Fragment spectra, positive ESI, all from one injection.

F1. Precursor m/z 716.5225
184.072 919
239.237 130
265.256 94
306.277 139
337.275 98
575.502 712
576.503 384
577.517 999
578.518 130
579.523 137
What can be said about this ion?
Ion formula C39H75NO8P+; adduct and structure open. Likely class: Glycerophospholipids. (p = 0.99). RT 7.3 min.
Peak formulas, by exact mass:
184.072: C5H15NO4P+
239.237: C16H31O+
306.277: C20H36NO+
575.502: C37H67O4+
577.517: C37H69O4+

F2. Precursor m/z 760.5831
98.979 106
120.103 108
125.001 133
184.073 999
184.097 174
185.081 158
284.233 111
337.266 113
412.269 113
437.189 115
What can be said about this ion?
Level 3: PC 34:1 | C42H82NO8P | [M+H]+. RT 4.6 min.
Peak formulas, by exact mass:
120.103: C5H14NO2+
125.001: C2H6O4P+
184.073: C5H15NO4P+
184.097: C9H14NO3+
185.081: C9H13O4+

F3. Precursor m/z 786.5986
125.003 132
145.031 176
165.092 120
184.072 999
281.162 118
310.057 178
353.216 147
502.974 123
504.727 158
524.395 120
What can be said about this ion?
Level 3: PC 36:2 | C44H84NO8P | [M+H]+. RT 4.8 min.
Peak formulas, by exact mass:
184.072: C9H12O4+•
281.162: C15H23NO4+•

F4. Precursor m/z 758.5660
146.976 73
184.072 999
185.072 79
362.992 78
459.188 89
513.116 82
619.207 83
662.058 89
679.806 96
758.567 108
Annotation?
[M+H]+ of PC 34:2, C42H80NO8P (rule-based lipid annotation). Only the total of carbons and double bonds is known. RT 4.7 min.
Peak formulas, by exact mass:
184.072: C5H15NO4P+
758.567: C42H81NO8P+ precursor

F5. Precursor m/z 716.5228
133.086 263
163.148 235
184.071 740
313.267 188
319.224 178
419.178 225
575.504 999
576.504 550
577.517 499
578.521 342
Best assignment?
Ion formula C39H75NO8P+; adduct and structure open. Likely class: Glycerophospholipids. (p = 0.99). RT 6.8 min.
Peak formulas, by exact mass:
163.148: C12H19+
575.504: C37H67O4+
577.517: C37H69O4+

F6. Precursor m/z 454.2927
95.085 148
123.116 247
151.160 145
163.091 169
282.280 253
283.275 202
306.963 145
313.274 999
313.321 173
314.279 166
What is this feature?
[M+H]+ of LPE 16:0, C21H44NO7P (rule-based lipid annotation). RT 6.1 min.
Peak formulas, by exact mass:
95.085: C7H11+
123.116: C9H15+
282.280: C18H36NO+
313.274: C19H37O3+

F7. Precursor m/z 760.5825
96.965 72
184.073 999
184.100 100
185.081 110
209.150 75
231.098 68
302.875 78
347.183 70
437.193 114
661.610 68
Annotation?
Level 3: PC 34:1 | C42H82NO8P | [M+H]+. RT 5.6 min.
Peak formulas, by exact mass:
184.073: C5H15NO4P+
185.081: C9H13O4+
231.098: C7H20O6P+

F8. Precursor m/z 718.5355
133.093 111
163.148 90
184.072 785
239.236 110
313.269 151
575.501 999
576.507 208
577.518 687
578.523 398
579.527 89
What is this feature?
Ion formula C39H77NO8P+; adduct and structure open. Likely class: Glycerophospholipids. (p = 0.99). RT 7.1 min.
Peak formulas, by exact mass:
163.148: C12H19+
184.072: C5H15NO4P+
239.236: C16H31O+
575.501: C37H67O4+
577.518: C37H69O4+
578.523: C33H73NO4P+

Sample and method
Source given for the study: Pseudomonas aeruginosa group
Mass spectrometer: maXis
Run details: material: sputum culture in artificial CF medium; setting: pH 5
Study: WinCF pH Experiments
Repository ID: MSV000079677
